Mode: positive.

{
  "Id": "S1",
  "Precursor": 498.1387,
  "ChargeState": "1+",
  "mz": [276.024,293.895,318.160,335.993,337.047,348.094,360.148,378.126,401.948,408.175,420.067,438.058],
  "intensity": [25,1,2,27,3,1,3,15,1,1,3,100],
  "label": ["","","","","","","","","","","","C21H12F2N4O3S+•"]
}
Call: Precursor ion composition C24H22F2N5O3S+; no structure assigned. Retention 26.9 min. CE 35.

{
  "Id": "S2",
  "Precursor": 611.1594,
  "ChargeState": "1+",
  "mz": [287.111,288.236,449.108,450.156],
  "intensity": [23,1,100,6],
  "label": ["","","C21H21O11+",""]
}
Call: Ion formula C27H31O16+; adduct and structure open. Retention 36.2 min. CE 35.

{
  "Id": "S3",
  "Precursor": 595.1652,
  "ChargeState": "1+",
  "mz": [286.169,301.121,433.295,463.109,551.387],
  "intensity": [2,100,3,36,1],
  "label": ["","C21H17O2+","","C18H23O14+",""]
}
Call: Tentative composition C27H31O15+. Retention 47.2 min. CE 35.

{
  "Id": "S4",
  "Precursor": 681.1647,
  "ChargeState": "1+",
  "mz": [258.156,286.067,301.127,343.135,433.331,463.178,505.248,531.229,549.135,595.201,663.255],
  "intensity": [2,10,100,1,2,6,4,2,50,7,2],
  "label": ["","","","","","","","","C31H24F3O4S+","C33H33FKN2O5+ (loss of F2OS)",""]
}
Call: Formula only (level 4): C33H33F3N2O6S, [M+K]+. Retention 49.7 min. CE 35.

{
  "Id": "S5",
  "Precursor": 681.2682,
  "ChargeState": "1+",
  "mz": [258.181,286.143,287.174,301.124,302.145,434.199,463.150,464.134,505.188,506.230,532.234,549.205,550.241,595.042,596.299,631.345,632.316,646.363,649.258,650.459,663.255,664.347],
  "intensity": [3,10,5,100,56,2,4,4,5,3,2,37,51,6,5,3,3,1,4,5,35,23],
  "label": ["","C17H20NO3+","","","C11H23ClF2N3O2+","","","C23H22ClF3N3O2+","","","","","","","","","","","C32H40ClF2N4O6+ (loss of CHF)","","C33H39ClF3N4O5+ (loss of H2O)",""]
}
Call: Ion C33H41ClF3N4O6+; neutral C33H40ClF3N4O6, RDBE 14; structure open. Retention 50.8 min. CE 35.

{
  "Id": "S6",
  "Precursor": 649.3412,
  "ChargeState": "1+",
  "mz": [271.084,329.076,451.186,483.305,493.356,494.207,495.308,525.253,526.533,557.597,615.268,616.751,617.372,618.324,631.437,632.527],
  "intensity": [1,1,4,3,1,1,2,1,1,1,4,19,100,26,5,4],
  "label": ["","","","","","","","","","","","","C34H46FN8O2+ (loss of S)","C33H43FN8OS+•","",""]
}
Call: Level 4: C34H45FN8O2S | [M+H]+. Retention 65.2 min. CE 35.

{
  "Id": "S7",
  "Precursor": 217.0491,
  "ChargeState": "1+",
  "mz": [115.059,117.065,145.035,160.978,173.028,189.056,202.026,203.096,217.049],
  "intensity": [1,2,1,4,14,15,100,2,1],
  "label": ["","","","","","C11H9O3+ (loss of CO)","C11H6O4+•","","C12H9O4+ precursor"]
}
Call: Ion formula C12H9O4+; adduct and structure open. Retention 71.3 min. CE 35.
Possible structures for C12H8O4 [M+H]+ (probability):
  0.30 Isobergaptene, COc1cc2occc2c2oc(=O)ccc12
  0.09 methoxsalen, COc1c2occc2cc2ccc(=O)oc12
  0.06 4-methoxyfuro[2,3-f]chromen-7-one, COc1cc2oc(=O)ccc2c2occc12
  0.04 Bergapten, COc1c2ccoc2cc2oc(=O)ccc12
  0.51 other

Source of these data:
Listed for the study as a whole: Petroselinum crispum, blank sample
MS platform: LTQ-FT (Thermo Fisher Scientific)
Sample metadata: tissue: shoot; treatment: cultivation shelf grown, 15N labeled; organism: Petroselinum crispum
Study: LC-MS analysis of parsley
Repository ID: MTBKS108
